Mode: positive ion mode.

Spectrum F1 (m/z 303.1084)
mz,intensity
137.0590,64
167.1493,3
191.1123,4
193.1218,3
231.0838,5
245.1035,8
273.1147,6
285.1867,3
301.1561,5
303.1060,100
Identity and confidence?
Not annotated. Observed at 2.0 min.

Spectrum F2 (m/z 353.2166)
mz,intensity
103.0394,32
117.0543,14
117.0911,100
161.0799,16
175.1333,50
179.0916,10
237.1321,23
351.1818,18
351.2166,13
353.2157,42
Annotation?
Likely formula C16H32O8 ([M+H]+, ion C16H33O8+). Observed at 3.3 min.
Fragment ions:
103.0394 = C4H7O3+
117.0543 = C5H9O3+
117.0911 = C6H13O2+
161.0799 = C7H13O4+ loss of C9H20O4
175.1333 = C9H19O3+ loss of C7H14O5
179.0916 = C7H15O5+ loss of C9H18O3
237.1321 = C10H21O6+ loss of C6H12O2
353.2157 = precursor

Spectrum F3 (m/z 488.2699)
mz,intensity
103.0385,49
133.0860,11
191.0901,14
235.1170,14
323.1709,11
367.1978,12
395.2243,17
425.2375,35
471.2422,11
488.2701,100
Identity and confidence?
Likely formula C20H38O12 ([M+NH4]+, ion C20H42NO12+). Observed at 3.0 min.
Fragment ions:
103.0385 = C4H7O3+
133.0860 = C6H13O3+
191.0901 = C8H15O5+
235.1170 = C10H19O6+
323.1709 = C14H27O8+ loss of C6H15NO4
367.1978 = C16H31O9+ loss of C4H11NO3
395.2243 = C18H35O9+ loss of C2H7NO3
425.2375 = C19H37O10+ loss of CH5NO2
471.2422 = C20H39O12+ loss of NH3
488.2701 = precursor

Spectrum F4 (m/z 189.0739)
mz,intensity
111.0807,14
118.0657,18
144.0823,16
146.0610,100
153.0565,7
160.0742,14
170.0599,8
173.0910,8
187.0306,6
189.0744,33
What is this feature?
No annotation. Observed at 1.1 min.

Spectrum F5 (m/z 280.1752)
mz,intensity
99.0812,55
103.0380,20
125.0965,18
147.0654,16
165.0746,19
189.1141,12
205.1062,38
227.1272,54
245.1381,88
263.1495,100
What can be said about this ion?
Likely formula C12H22O6 ([M+NH4]+, ion C12H26NO6+). Observed at 3.1 min.
Fragment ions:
99.0812 = C6H11O+ loss of C6H15NO5
103.0380 = C4H7O3+ loss of C8H19NO3
125.0965 = C8H13O+ loss of C4H13NO5
147.0654 = C6H11O4+ loss of C6H15NO2
165.0746 = C6H13O5+ loss of C6H13NO
189.1141 = C12H15NO+•
205.1062 = C9H17O5+ loss of C3H9NO
227.1272 = C12H19O4+ loss of 2 H2O + NH3
245.1381 = C12H21O5+ loss of H2O + NH3
263.1495 = C12H23O6+ loss of NH3

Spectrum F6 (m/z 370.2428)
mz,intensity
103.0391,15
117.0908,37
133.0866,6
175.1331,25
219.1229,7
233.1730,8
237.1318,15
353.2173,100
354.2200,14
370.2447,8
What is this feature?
Likely formula C16H32O8 ([M+NH4]+, ion C16H36NO8+). Observed at 3.3 min.
Fragment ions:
103.0391 = C4H7O3+
117.0908 = C6H13O2+
133.0866 = C6H13O3+
175.1331 = C9H19O3+ loss of C7H17NO5
233.1730 = C12H25O4+ loss of C4H11NO4
237.1318 = C10H21O6+ loss of C6H15NO2
353.2173 = C16H33O8+ loss of NH3
370.2447 = precursor

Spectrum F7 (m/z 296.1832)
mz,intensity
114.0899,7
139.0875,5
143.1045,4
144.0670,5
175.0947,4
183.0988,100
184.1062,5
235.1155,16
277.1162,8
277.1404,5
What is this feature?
Not annotated. Observed at 1.4 min.

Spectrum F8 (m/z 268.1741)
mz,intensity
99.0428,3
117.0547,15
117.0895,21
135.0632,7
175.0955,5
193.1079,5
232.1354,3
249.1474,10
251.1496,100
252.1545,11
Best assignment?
Likely formula C11H22O6 ([M+NH4]+, ion C11H26NO6+). Observed at 2.7 min.
Fragment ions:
117.0547 = C5H9O3+ loss of C6H17NO3
175.0955 = C8H15O4+ loss of C3H11NO2
193.1079 = C8H17O5+ loss of C3H9NO
251.1496 = C11H23O6+ loss of NH3

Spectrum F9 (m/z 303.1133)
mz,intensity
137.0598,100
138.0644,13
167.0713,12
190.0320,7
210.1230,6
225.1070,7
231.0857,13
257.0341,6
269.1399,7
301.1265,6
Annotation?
Unknown. Observed at 2.0 min.

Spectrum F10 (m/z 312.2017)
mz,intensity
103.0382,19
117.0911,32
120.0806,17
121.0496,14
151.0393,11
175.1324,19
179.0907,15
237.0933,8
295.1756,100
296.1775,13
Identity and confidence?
Likely formula C13H26O7 ([M+NH4]+, ion C13H30NO7+). Observed at 2.9 min.
Fragment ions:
103.0382 = C4H7O3+
117.0911 = C6H13O2+ loss of C7H17NO5
121.0496 = C4H9O4+ loss of C9H21NO3
151.0393 = C8H7O3+ loss of C5H23NO4
175.1324 = C9H19O3+ loss of C4H11NO4
179.0907 = C7H15O5+ loss of C6H15NO2
295.1756 = C13H27O7+ loss of NH3

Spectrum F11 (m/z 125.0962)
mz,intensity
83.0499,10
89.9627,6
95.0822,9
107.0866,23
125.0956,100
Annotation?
Likely formula C8H12O ([M+H]+, ion C8H13O+). Observed at 1.1 min.
Fragment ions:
83.0499 = C5H7O+ loss of C3H6
107.0866 = C8H11+ loss of H2O
125.0956 = precursor
Candidates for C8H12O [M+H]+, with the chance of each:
octa-1,3,7-trien-3-ol, C=CCCC=C(O)C=C (0.07)
4-ethenyl-2-methyl-3-methylideneoxolane, C=CC1COC(C)C1=C (0.03)
something else (0.90)

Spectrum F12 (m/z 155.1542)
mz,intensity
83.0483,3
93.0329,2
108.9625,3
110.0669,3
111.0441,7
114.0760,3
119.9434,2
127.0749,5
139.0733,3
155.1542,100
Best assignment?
Unknown. Observed at 1.0 min.

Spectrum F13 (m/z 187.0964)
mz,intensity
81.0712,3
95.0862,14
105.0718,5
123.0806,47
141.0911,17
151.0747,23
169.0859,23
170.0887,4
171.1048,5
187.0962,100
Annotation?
Likely formula C9H14O4 ([M+H]+, ion C9H15O4+). Observed at 2.5 min.
Fragment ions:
95.0862 = C7H11+ loss of C2H4O4
123.0806 = C8H11O+ loss of CH2O2 + H2O
141.0911 = C8H13O2+ loss of CH2O2
151.0747 = C9H11O2+ loss of 2 H2O
169.0859 = C9H13O3+ loss of H2O
187.0962 = precursor
Candidates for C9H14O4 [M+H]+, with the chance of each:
3-(7-oxooxepan-2-yl)propanoic acid, O=C(O)CCC1CCCCC(=O)O1 (0.06)
something else (0.94)

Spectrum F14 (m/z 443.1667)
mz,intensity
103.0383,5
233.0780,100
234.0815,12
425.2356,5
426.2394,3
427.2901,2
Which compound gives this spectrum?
The ion is C22H28NaO8+. Observed at 3.4 min.
Fragment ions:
103.0383 = C4H7O3+
233.0780 = C11H14NaO4+

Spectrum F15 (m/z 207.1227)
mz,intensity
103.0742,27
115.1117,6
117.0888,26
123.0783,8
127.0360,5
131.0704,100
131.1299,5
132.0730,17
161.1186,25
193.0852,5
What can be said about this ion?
The ion is C9H19O5+. This ion alone may not settle the call. Observed at 2.2 min.
Fragment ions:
103.0742 = C5H11O2+ loss of C4H8O3
115.1117 = C7H15O+ loss of C2H4O4
131.0704 = C6H11O3+ loss of C3H8O2

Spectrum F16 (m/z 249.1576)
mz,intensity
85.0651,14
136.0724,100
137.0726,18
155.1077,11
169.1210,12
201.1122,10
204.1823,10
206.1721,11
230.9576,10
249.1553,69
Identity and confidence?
The ion is C12H22N2NaO2+. This ion alone may not settle the call. Observed at 1.4 min.
Fragment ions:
85.0651 = C5H9O+ loss of C7H13N2NaO
136.0724 = C6H11NNaO+ loss of C6H11NO
155.1077 = C9H15O2+ loss of C3H7N2Na
249.1553 = precursor

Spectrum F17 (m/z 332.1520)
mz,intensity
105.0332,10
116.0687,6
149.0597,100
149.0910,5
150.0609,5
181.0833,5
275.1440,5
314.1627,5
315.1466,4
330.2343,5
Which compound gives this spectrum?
Unknown. Observed at 2.5 min.

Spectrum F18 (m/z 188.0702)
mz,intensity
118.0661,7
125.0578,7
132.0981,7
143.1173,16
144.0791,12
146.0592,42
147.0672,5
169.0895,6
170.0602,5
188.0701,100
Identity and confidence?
The ion is C11H10NO2+. Observed at 0.8 min.
Fragment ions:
118.0661 = C8H8N+ loss of C3H2O2
146.0592 = C9H8NO+ loss of C2H2O
147.0672 = C9H9NO+•
170.0602 = C11H8NO+ loss of H2O
188.0701 = precursor

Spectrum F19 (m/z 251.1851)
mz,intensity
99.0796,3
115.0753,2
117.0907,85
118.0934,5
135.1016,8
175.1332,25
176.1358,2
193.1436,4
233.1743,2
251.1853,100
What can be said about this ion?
Likely formula C12H26O5 ([M+H]+, ion C12H27O5+). Likely class: Organooxygen compounds. Observed at 2.9 min.
Fragment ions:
117.0907 = C6H13O2+ loss of C6H14O3
135.1016 = C6H15O3+ loss of C6H12O2
175.1332 = C9H19O3+ loss of C3H8O2
193.1436 = C9H21O4+ loss of C3H6O
251.1853 = precursor
Candidates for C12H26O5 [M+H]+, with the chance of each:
CC(O)COCC(C)OC(C)COCC(C)O (0.29)
Tetrapropylene glycol, CC(O)COC(C)COC(C)COC(C)CO (0.18)
CC(O)COC(C)COCC(C)OCC(C)O (0.17)
1-[2-[2-(2-hydroxypropoxy)propoxy]propoxy]propan-2-ol, CC(O)COCC(C)OCC(C)OCC(C)O (0.09)
3-[3-[3-(3-hydroxypropoxy)propoxy]propoxy]propan-1-ol, OCCCOCCCOCCCOCCCO (0.09)
something else (0.18)

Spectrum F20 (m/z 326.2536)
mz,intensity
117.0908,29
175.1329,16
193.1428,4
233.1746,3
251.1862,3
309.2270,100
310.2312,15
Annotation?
Likely formula C15H32O6 ([M+NH4]+, ion C15H36NO6+). Likely class: Organooxygen compounds. Observed at 3.4 min.
Fragment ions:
117.0908 = C6H13O2+
175.1329 = C9H19O3+ loss of C6H17NO3
193.1428 = C9H21O4+ loss of C6H15NO2
309.2270 = C15H33O6+ loss of NH3
Candidates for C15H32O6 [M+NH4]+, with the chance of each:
OCCCOCCCOCCCOCCCOCCCO (0.35)
PPG (5), CC(O)COC(C)COC(C)COC(C)COC(C)CO (0.14)
CC(O)COCC(C)OC(C)COCC(C)OC(C)CO (0.05)
something else (0.46)

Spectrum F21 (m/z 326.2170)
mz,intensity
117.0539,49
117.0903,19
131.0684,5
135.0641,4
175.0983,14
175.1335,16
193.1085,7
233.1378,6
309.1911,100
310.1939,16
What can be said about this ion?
Likely formula C14H28O7 ([M+NH4]+, ion C14H32NO7+). Observed at 3.2 min.
Fragment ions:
117.0539 = C5H9O3+
117.0903 = C6H13O2+
175.0983 = C11H13NO+•
175.1335 = C9H19O3+ loss of C5H13NO4
233.1378 = C11H21O5+ loss of C3H11NO2
309.1911 = C14H29O7+ loss of NH3

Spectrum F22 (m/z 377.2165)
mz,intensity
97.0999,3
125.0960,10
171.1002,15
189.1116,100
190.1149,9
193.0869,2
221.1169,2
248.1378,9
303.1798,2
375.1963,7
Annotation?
The ion is C18H33O8+. Likely class: Fatty Acyls. Observed at 3.2 min.
Fragment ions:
125.0960 = C8H13O+
171.1002 = C9H15O3+
189.1116 = C9H17O4+ loss of C9H16O4

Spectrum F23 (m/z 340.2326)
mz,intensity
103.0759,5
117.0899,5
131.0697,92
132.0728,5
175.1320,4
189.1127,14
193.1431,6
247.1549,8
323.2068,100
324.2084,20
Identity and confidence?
Likely formula C15H30O7 ([M+NH4]+, ion C15H34NO7+). Observed at 3.4 min.
Fragment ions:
103.0759 = C5H11O2+
117.0899 = C6H13O2+
131.0697 = C6H11O3+
193.1431 = C9H21O4+ loss of C6H13NO3
247.1549 = C12H23O5+ loss of C3H11NO2
323.2068 = C15H31O7+ loss of NH3
Candidates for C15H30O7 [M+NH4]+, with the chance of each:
CC(O)COC(C)COC(C)COC(C)COC(C)C(=O)O (in silico) (0.19)
something else (0.81)

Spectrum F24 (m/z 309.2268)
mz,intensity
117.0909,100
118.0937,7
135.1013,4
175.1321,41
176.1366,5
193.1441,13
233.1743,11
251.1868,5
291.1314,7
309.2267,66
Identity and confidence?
Likely formula C15H32O6 ([M+H]+, ion C15H33O6+). Likely class: Organooxygen compounds. Observed at 3.4 min.
Fragment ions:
117.0909 = C6H13O2+ loss of C9H20O4
135.1013 = C6H15O3+ loss of C9H18O3
175.1321 = C9H19O3+ loss of C6H14O3
193.1441 = C9H21O4+ loss of C6H12O2
233.1743 = C12H25O4+ loss of C3H8O2
251.1868 = C12H27O5+ loss of C3H6O
309.2267 = precursor
Candidates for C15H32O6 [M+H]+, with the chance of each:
PPG (5), CC(O)COC(C)COC(C)COC(C)COC(C)CO (0.20)
OCCCOCCCOCCCOCCCOCCCO (0.10)
CC(O)COCC(C)OC(C)COCC(C)OC(C)CO (0.08)
CC(O)COC(C)COCC(C)OCC(C)OCC(C)O (0.05)
CC(O)COCC(C)OCC(C)OCC(C)OCC(C)O (in silico) (0.03)
something else (0.54)

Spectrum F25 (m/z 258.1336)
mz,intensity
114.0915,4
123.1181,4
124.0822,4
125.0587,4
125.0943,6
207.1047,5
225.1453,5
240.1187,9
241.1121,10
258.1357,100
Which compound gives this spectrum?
No annotation. Observed at 1.4 min.

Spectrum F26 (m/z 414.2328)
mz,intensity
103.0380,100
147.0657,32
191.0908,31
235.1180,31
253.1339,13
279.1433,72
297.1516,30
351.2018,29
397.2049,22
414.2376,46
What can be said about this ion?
Likely formula C17H32O10 ([M+NH4]+, ion C17H36NO10+). Likely class: Carboxylic acids and derivatives. Observed at 3.0 min.
Fragment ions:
103.0380 = C4H7O3+
147.0657 = C6H11O4+
191.0908 = C8H15O5+
235.1180 = C10H19O6+ loss of C7H17NO4
279.1433 = C12H23O7+ loss of C5H13NO3
351.2018 = C16H31O8+ loss of CH5NO2
397.2049 = C17H33O10+ loss of NH3
414.2376 = precursor

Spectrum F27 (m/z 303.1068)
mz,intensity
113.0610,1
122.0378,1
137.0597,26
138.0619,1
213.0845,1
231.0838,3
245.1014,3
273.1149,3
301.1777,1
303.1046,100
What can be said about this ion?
No annotation. Observed at 2.1 min.

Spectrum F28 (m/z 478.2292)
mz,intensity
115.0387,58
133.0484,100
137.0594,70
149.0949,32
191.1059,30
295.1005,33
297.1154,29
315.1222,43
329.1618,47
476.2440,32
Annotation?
The ion is C21H36NO11+. Observed at 2.7 min.
Fragment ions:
115.0387 = C5H7O3+
133.0484 = C5H9O4+
137.0594 = C8H9O2+
149.0949 = C10H13O+
191.1059 = C12H15O2+
295.1005 = C11H19O9+ loss of C10H17NO2
297.1154 = C11H21O9+ loss of C10H15NO2
315.1222 = C18H19O5+ loss of C3H17NO6
329.1618 = C19H23NO4+•

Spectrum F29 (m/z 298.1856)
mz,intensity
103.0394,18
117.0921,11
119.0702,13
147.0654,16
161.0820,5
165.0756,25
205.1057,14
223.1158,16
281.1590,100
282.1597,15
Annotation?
Likely formula C12H24O7 ([M+NH4]+, ion C12H28NO7+). Observed at 2.5 min.
Fragment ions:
103.0394 = C4H7O3+ loss of C8H21NO4
117.0921 = C6H13O2+ loss of C6H15NO5
119.0702 = C5H11O3+ loss of C7H17NO4
147.0654 = C6H11O4+ loss of C6H17NO3
165.0756 = C6H13O5+ loss of C6H15NO2
205.1057 = C9H17O5+ loss of C3H11NO2
223.1158 = C9H19O6+ loss of C3H9NO
281.1590 = C12H25O7+ loss of NH3

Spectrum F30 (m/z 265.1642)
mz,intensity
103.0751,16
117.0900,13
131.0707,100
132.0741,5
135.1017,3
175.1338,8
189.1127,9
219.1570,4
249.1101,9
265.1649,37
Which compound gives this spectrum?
Likely formula C12H24O6 ([M+H]+, ion C12H25O6+). Observed at 2.9 min.
Fragment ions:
103.0751 = C5H11O2+ loss of C7H14O4
117.0900 = C6H13O2+ loss of C6H12O4
131.0707 = C6H11O3+ loss of C6H14O3
175.1338 = C9H19O3+ loss of C3H6O3
189.1127 = C9H17O4+ loss of C3H8O2
265.1649 = precursor
Candidates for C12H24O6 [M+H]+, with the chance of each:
CC(O)COC(C)COC(C)COC(C)C(=O)O (in silico) (0.14)
2-[2-(2-hydroxypropoxy)propoxy]propyl 2-hydroxypropanoate, CC(O)COC(C)COC(C)COC(=O)C(C)O (0.05)
CC(CO)OCC(C)OCC(C)OCC(O)C=O (0.04)
something else (0.77)

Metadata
Source given for the study: Homo sapiens
Mass spectrometer: maXis
Preparation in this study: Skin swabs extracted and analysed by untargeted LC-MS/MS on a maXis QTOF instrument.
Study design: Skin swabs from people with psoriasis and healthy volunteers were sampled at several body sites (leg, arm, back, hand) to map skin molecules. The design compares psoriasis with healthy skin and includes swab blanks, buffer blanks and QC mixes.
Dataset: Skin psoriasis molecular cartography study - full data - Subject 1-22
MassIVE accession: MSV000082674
